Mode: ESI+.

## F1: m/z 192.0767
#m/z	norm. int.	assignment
106.0654	117	C7H8N+ (loss of C2H2N2O2)
107.0738	41
121.0762	85	C7H9N2+ (loss of C2HNO2)
132.0445	39
134.0474	179	C7H6N2O+•
135.0435	64	C8H7O2+ (loss of CH3N3)
147.0552	267	C8H7N2O+ (loss of CH3NO)
147.0915	46
149.0709	999	C8H9N2O+ (loss of HNCO)
150.0745	91
175.0501	483	C9H7N2O2+ (loss of NH3)
176.0539	59
188.9246	67
192.0766	648	C9H10N3O2+ precursor
Ion formula C9H10N3O2+; adduct and structure open. Elutes at 46 s.

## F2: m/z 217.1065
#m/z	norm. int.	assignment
83.0497	164	C5H7O+ (loss of C5H10O4)
89.0602	94	C4H9O2+ (loss of C6H8O3)
101.0601	126	C5H9O2+ (loss of C5H8O3)
111.0443	524	C6H7O2+ (loss of C4H10O3)
127.0755	51	C7H11O2+ (loss of C3H6O3)
129.0546	208	C6H9O3+ (loss of C4H8O2)
142.0392	74
155.0701	982
156.0735	107
173.0808	779	C8H13O4+ (loss of C2H4O)
174.0841	82
194.9432	98
199.0965	102	C10H15O4+ (loss of H2O)
217.1060	999	C10H17O5+ precursor
Ion formula C10H17O5+; adduct and structure open. Elutes at 46 s.

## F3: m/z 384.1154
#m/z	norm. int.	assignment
114.1280	57
136.0618	259	C5H6N5+ protonated adenine
162.0773	110
165.0920	39
188.0594	57
192.0539	43
192.0766	58
206.0670	65
234.0623	85
252.0476	45
252.0726	999
253.0755	127
330.8509	40
384.1142	127	C14H18N5O8+ precursor
Neutral formula C14H17N5O8 ([M+H]+); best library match S-N6-succinyladenosine, SMILES O=C(O)CC(Nc1ncnc2c1ncn2C1OC(CO)C(O)C1O)C(=O)O. Belongs to Nucleosides, nucleotides, and analogues > Purine nucleosides. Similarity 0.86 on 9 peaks. Elutes at 47 s.

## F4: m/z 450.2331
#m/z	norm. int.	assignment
83.0497	46	C5H7O+
111.0442	111	C6H7O2+
155.0701	999
156.0736	81
173.0832	207	C11H11NO+•
217.1069	150	C10H17O5+
389.1796	95	C18H29O9+ (loss of C2H7NO)
433.2064	716	C20H33O10+ (loss of NH3)
434.2097	201
Ion formula C20H36NO10+; adduct and structure open. Class: Carboxylic acids and derivatives. Elutes at 48 s.

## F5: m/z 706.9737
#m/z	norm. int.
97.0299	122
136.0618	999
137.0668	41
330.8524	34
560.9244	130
No annotation. Elutes at 51 s.

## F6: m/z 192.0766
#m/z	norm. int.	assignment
106.0654	110	C7H8N+ (loss of C2H2N2O2)
121.0760	96	C7H9N2+ (loss of C2HNO2)
134.0474	163	C7H6N2O+•
135.0438	135	C8H7O2+ (loss of CH3N3)
147.0552	278	C8H7N2O+ (loss of CH3NO)
147.0915	120
149.0709	999	C8H9N2O+ (loss of HNCO)
150.0747	91
170.9727	60
175.0502	535	C9H7N2O2+ (loss of NH3)
176.0536	79
177.0660	59
188.9242	62
192.0766	653	C9H10N3O2+ precursor
Ion formula C9H10N3O2+; adduct and structure open. Elutes at 52 s.

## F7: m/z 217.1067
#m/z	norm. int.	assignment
83.0497	158	C5H7O+ (loss of C5H10O4)
89.0602	89	C4H9O2+ (loss of C6H8O3)
101.0601	140	C5H9O2+ (loss of C5H8O3)
111.0443	573	C6H7O2+ (loss of C4H10O3)
127.0754	55	C7H11O2+ (loss of C3H6O3)
129.0547	222	C6H9O3+ (loss of C4H8O2)
142.0391	58
155.0702	999
156.0735	98
173.0808	752	C8H13O4+ (loss of C2H4O)
174.0842	91
194.9434	132
199.0966	89	C10H15O4+ (loss of H2O)
217.1064	816	C10H17O5+ precursor
Ion formula C10H17O5+; adduct and structure open. Elutes at 52 s.

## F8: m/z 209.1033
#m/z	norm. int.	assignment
147.0571	38
149.0708	261	C8H9N2O+ (loss of CH4N2O)
175.0501	111
192.0765	999	C9H10N3O2+ (loss of NH3)
193.0804	120
209.1035	42	C9H13N4O2+ precursor
Ion formula C9H13N4O2+; adduct and structure open. Elutes at 56 s.
Ranked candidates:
[3-(carbamoylamino)-4-methylphenyl]urea, Cc1ccc(NC(N)=O)cc1NC(N)=O as [M+H]+ 0.19
[3-(carbamoylamino)-2-methylphenyl]urea, Cc1c(NC(N)=O)cccc1NC(N)=O as [M+H]+ 0.06
(3-isocyanato-4-methylphenyl)urea, Cc1ccc(NC(N)=O)cc1N=C=O as [M+NH4]+ 0.05
other 0.70

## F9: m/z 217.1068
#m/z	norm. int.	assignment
83.0497	151	C5H7O+ (loss of C5H10O4)
89.0602	86	C4H9O2+ (loss of C6H8O3)
101.0601	144	C5H9O2+ (loss of C5H8O3)
111.0443	506	C6H7O2+ (loss of C4H10O3)
112.0476	42
127.0755	45	C7H11O2+ (loss of C3H6O3)
129.0547	214	C6H9O3+ (loss of C4H8O2)
155.0702	999
156.0736	103
173.0808	749	C8H13O4+ (loss of C2H4O)
174.0841	89
194.9435	185
199.0964	79	C10H15O4+ (loss of H2O)
217.1065	752	C10H17O5+ precursor
Ion formula C10H17O5+; adduct and structure open. Elutes at 58 s.

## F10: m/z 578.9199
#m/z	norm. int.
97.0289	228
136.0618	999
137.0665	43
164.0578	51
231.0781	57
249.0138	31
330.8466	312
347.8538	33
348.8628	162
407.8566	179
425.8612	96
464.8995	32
Unknown. Elutes at 59 s.

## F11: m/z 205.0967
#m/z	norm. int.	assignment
118.0653	85	C8H8N+ (loss of C3H5NO2)
132.0809	39	C9H10N+ (loss of C2H3NO2)
144.0807	133	C10H10N+ (loss of CH3NO2)
146.0599	737	C9H8NO+ (loss of C2H5NO)
147.0636	85
159.0916	75	C10H11N2+ (loss of CH2O2)
170.0600	41	C11H8NO+ (loss of H2O + NH3)
188.0704	999	C11H10NO2+ (loss of NH3)
189.0742	132
Level 2: Tryptophan | C11H12N2O2 | [M+H]+ | c12ccccc1c(CC(N)C(=O)O)c[nH]2 The spectrum does not separate it from O=C(O)CNCc1c[nH]c2ccccc12. Compound class: Organoheterocyclic compounds / Indoles and derivatives. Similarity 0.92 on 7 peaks. Elutes at 60 s.

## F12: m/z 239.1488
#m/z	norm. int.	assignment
89.0602	999	C4H9O2+ (loss of C6H14O4)
90.0634	52
107.0707	44	C4H11O3+ (loss of C6H12O3)
133.0859	465
134.0892	32
151.0968	39
177.0656	41
177.1125	43	C8H17O4+ (loss of C2H6O2)
194.9437	45
195.1227	145	C8H19O5+ (loss of C2H4O)
205.1075	41	C9H17O5+ (loss of CH6O)
217.9597	42
239.1486	82	C10H23O6+ precursor
Ion formula C10H23O6+; adduct and structure open. Class: Organooxygen compounds. Possibly formed in the source. Elutes at 62 s.

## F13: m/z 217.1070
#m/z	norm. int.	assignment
83.0497	158	C5H7O+ (loss of C5H10O4)
87.0446	36
89.0603	75	C4H9O2+ (loss of C6H8O3)
101.0600	130	C5H9O2+ (loss of C5H8O3)
111.0443	516	C6H7O2+ (loss of C4H10O3)
127.0753	53	C7H11O2+ (loss of C3H6O3)
129.0546	210	C6H9O3+ (loss of C4H8O2)
155.0701	999
156.0736	98
173.0807	762	C8H13O4+ (loss of C2H4O)
174.0840	71
194.9434	179
199.0964	80	C10H15O4+ (loss of H2O)
217.1066	779	C10H17O5+ precursor
Ion formula C10H17O5+; adduct and structure open. Elutes at 64 s.

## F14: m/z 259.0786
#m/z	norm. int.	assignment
83.0504	11
87.0455	39
100.0767	9
111.0455	24
114.0929	36
127.0765	11	C7H11O2+ (loss of C2H5NaO5)
149.0255	22
155.0703	152
173.0807	47	C8H13O4+ (loss of CH3NaO3)
187.0575	76	C6H12NaO5+ (loss of C3H4O2)
215.0943	19
217.1093	9
237.9120	23
259.0784	999	C9H16NaO7+ precursor
Ion formula C9H16NaO7+; adduct and structure open. Another ion of the same compound would help confirm this. Elutes at 66 s.

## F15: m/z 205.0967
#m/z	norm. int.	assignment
118.0653	97	C8H8N+ (loss of C3H5NO2)
132.0808	37	C9H10N+ (loss of C2H3NO2)
135.0915	38
144.0807	125	C10H10N+ (loss of CH3NO2)
146.0599	734	C9H8NO+ (loss of C2H5NO)
147.0635	89
159.0916	89	C10H11N2+ (loss of CH2O2)
170.0598	43	C11H8NO+ (loss of H2O + NH3)
179.1178	47
188.0704	999	C11H10NO2+ (loss of NH3)
189.0741	147
[M+H]+, C11H12N2O2, NC(Cc1c[nH]c2ccccc12)C(=O)O, Tryptophan [level 2] Ambiguous: O=C(O)CNCc1c[nH]c2ccccc12 fits too. Belongs to Indoles and derivatives. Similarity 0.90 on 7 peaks. Elutes at 66 s.

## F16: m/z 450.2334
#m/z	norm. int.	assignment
83.0505	48
111.0456	136
127.0771	37
129.0561	40
155.0701	999
156.0738	86
173.0834	228	C11H11NO+•
217.1071	149	C10H17O5+
389.1812	99	C18H29O9+ (loss of C2H7NO)
433.1502	32
433.2066	770	C20H33O10+ (loss of NH3)
434.2097	256
435.2196	47
Ion formula C20H36NO10+; adduct and structure open. Class: Carboxylic acids and derivatives. Elutes at 66 s.

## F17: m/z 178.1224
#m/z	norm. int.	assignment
88.0227	24
91.0547	146	C7H7+ (loss of C4H9NO)
119.0493	510	C8H7O+ (loss of C3H9N)
120.0527	56
121.0662	25
123.0933	36
137.1086	31
149.0714	55
149.1090	28
154.9416	41
155.9747	55
172.9523	157
174.9848	130
178.1224	999	C11H16NO+ precursor
Ion formula C11H16NO+; adduct and structure open. Elutes at 67 s.

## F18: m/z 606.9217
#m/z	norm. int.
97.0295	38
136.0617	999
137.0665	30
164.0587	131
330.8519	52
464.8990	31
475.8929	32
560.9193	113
No confident match or formula. Elutes at 67 s.

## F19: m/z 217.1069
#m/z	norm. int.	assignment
83.0497	149	C5H7O+ (loss of C5H10O4)
89.0601	97	C4H9O2+ (loss of C6H8O3)
101.0600	143	C5H9O2+ (loss of C5H8O3)
111.0443	546	C6H7O2+ (loss of C4H10O3)
112.0476	39
127.0754	52	C7H11O2+ (loss of C3H6O3)
129.0547	204	C6H9O3+ (loss of C4H8O2)
155.0702	999
156.0736	98
173.0808	776	C8H13O4+ (loss of C2H4O)
174.0842	83
194.9434	169
199.0964	95	C10H15O4+ (loss of H2O)
217.1067	789	C10H17O5+ precursor
Ion formula C10H17O5+; adduct and structure open. Elutes at 70 s.

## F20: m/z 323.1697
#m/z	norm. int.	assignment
83.0504	43
88.0770	130
97.0298	94
111.0443	275	C6H7O2+
112.0516	47
114.1293	99
129.0557	84	C6H9O3+ (loss of C8H18O5)
136.0637	98
155.0702	451
173.0808	691	C8H13O4+ (loss of C6H14O4)
199.0992	92
217.1069	999	C10H17O5+ (loss of C4H10O3)
218.1103	167
261.1367	44
Ion formula C14H27O8+; adduct and structure open. Class: Fatty Acyls. Elutes at 75 s.

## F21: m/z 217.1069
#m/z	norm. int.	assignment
83.0497	158	C5H7O+ (loss of C5H10O4)
89.0602	88	C4H9O2+ (loss of C6H8O3)
101.0600	130	C5H9O2+ (loss of C5H8O3)
111.0443	574	C6H7O2+ (loss of C4H10O3)
112.0474	39
127.0755	56	C7H11O2+ (loss of C3H6O3)
129.0547	219	C6H9O3+ (loss of C4H8O2)
155.0701	999
156.0735	121
173.0807	783	C8H13O4+ (loss of C2H4O)
174.0839	78
194.9434	209
199.0966	87	C10H15O4+ (loss of H2O)
217.1066	736	C10H17O5+ precursor
Ion formula C10H17O5+; adduct and structure open. Elutes at 76 s.

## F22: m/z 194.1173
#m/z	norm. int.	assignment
89.0601	152
107.0506	37
114.1281	50
133.0874	34
135.0440	562	C8H7O2+ (loss of C3H9N)
136.0474	53
142.9802	38
149.0726	35
170.9732	73
172.9525	58
177.0659	97
177.1047	253
188.9245	58
194.1174	999	C11H16NO2+ precursor
Ion formula C11H16NO2+; adduct and structure open. Elutes at 82 s.

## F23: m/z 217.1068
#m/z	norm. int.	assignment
83.0496	158	C5H7O+ (loss of C5H10O4)
89.0602	91	C4H9O2+ (loss of C6H8O3)
101.0600	136	C5H9O2+ (loss of C5H8O3)
111.0443	554	C6H7O2+ (loss of C4H10O3)
112.0477	39
127.0753	63	C7H11O2+ (loss of C3H6O3)
129.0546	231	C6H9O3+ (loss of C4H8O2)
155.0701	999
156.0736	107
173.0807	800	C8H13O4+ (loss of C2H4O)
174.0840	74
194.9433	200
199.0966	85	C10H15O4+ (loss of H2O)
217.1066	747	C10H17O5+ precursor
Ion formula C10H17O5+; adduct and structure open. Elutes at 82 s.

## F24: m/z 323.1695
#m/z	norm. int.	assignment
101.0609	35
111.0443	298	C6H7O2+
114.1289	34
129.0562	43
136.0629	74
155.0700	525
173.0807	598	C8H13O4+ (loss of C6H14O4)
174.0860	39
199.0976	70
217.1067	999	C10H17O5+ (loss of C4H10O3)
218.1134	97
261.1350	39
Ion formula C14H27O8+; adduct and structure open. Class: Fatty Acyls. Elutes at 83 s.

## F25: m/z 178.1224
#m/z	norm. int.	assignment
91.0546	157	C7H7+ (loss of C4H9NO)
105.0338	31	C7H5O+ (loss of C4H11N)
108.0810	49	C7H10N+ (loss of C4H6O)
119.0493	480	C8H7O+ (loss of C3H9N)
120.0541	50
132.1034	23
137.0708	54
154.9436	26
155.9746	56
161.0707	37
163.0502	46
172.9522	93
174.9848	93
178.1224	999	C11H16NO+ precursor
Ion formula C11H16NO+; adduct and structure open. Elutes at 85 s.
Ranked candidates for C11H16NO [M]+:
(2-formylphenyl)methyl-trimethylazanium, C[N+](C)(C)Cc1ccccc1C=O 0.30
trimethyl-(4-methylbenzoyl)azanium, Cc1ccc(C(=O)[N+](C)(C)C)cc1 0.16
(3-formylphenyl)methyl-trimethylazanium, C[N+](C)(C)Cc1cccc(C=O)c1 0.05
[(E)-2-(4-hydroxyphenyl)ethenyl]-trimethylazanium, C[N+](C)(C)C=Cc1ccc(O)cc1 0.04
other 0.45

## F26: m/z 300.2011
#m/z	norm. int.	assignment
89.0602	999	C4H9O2+
107.0716	45
133.0859	651
134.0910	45
136.0617	221
148.0633	42
149.0709	97
177.0644	109
177.1122	167
195.1261	50
214.0617	43
243.0889	51
283.1749	521	C12H27O7+ (loss of NH3)
284.1777	80
Ion formula C12H30NO7+; adduct and structure open. Elutes at 85 s.

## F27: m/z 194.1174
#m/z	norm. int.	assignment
89.0602	130
107.0507	39
109.9602	26
133.0876	29
135.0441	542	C8H7O2+ (loss of C3H9N)
136.0492	56
141.9704	36
142.9785	37
170.9734	64
172.9523	59
177.0660	45
177.1022	97
188.9246	48
194.1174	999	C11H16NO2+ precursor
Ion formula C11H16NO2+; adduct and structure open. Elutes at 88 s.

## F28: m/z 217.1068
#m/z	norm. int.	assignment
83.0497	155	C5H7O+ (loss of C5H10O4)
89.0602	98	C4H9O2+ (loss of C6H8O3)
101.0601	123	C5H9O2+ (loss of C5H8O3)
111.0443	525	C6H7O2+ (loss of C4H10O3)
127.0755	49	C7H11O2+ (loss of C3H6O3)
129.0547	212	C6H9O3+ (loss of C4H8O2)
155.0702	999
156.0737	100
173.0808	741	C8H13O4+ (loss of C2H4O)
174.0839	84
194.9436	180
198.1120	40
199.0969	82	C10H15O4+ (loss of H2O)
217.1067	719	C10H17O5+ precursor
Ion formula C10H17O5+; adduct and structure open. Elutes at 88 s.

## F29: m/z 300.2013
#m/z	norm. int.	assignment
89.0601	999	C4H9O2+ from *CCOCCO
90.0645	50
133.0858	646
134.0894	39
136.0635	98
177.0647	39
177.1120	175
195.1230	36
243.0890	42
283.1747	525	C12H27O7+ (loss of NH3)
284.1783	97
[M+NH4]+ of C12H26O7: Hexaethylene glycol, OCCOCCOCCOCCOCCOCCO. Class: Organooxygen compounds. Elutes at 91 s.
Ranked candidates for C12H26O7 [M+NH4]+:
Hexaethylene glycol, OCCOCCOCCOCCOCCOCCO 0.92
other 0.08

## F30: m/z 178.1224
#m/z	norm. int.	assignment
91.0546	133	C7H7+ (loss of C4H9NO)
105.0338	81	C7H5O+ (loss of C4H11N)
106.0664	24
119.0492	480	C8H7O+ (loss of C3H9N)
120.0539	58
123.0919	35
137.0708	124
149.0707	80
155.9748	47
161.0706	89
163.0500	101
172.9522	83
174.9848	112
178.1223	999	C11H16NO+ precursor
Ion formula C11H16NO+; adduct and structure open. Elutes at 91 s.

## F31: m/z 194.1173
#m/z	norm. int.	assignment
89.0602	117
107.0493	36	C7H7O+ (loss of C4H9NO)
114.1292	33
133.0875	31
135.0439	539	C8H7O2+ (loss of C3H9N)
136.0478	48
142.9799	35
149.0728	25
170.9730	74
172.9525	52
177.0681	32
188.9269	34
190.9652	33
194.1174	999	C11H16NO2+ precursor
Ion formula C11H16NO2+; adduct and structure open. Elutes at 94 s.

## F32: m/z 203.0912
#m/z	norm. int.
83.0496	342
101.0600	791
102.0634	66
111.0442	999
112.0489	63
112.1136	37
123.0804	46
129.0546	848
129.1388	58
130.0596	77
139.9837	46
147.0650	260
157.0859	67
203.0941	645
Not annotated. Elutes at 97 s.

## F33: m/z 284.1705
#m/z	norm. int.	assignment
87.0454	52
89.0601	999	C4H9O2+ (loss of C7H17NO5)
90.0643	60
103.0404	145
103.0756	151	C5H11O2+ (loss of C6H15NO5)
117.0564	45
133.0859	726
134.0910	60
136.0635	47
177.1118	119	C8H17O4+ (loss of C3H9NO3)
239.1485	741	C10H23O6+ (loss of CH3NO)
240.1562	89
249.1333	68	C11H21O6+ (loss of H2O + NH3)
267.1434	104	C11H23O7+ (loss of NH3)
C11H26NO7+; most likely C11H22O7 as [M+NH4]+. No structure assigned. Elutes at 98 s.
Ranked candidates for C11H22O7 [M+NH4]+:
O=COCCOCCOCCOCCOCCO (in silico) 0.18
other 0.82

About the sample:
Species: Homo sapiens
Acquired on: Q Exactive
Study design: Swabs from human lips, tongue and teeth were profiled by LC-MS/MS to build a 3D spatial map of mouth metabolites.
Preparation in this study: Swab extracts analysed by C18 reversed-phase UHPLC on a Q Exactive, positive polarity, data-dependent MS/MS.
Method: C18 RP-UHPLC, Q Exactive, positive mode
Material: mouth swab
Dataset: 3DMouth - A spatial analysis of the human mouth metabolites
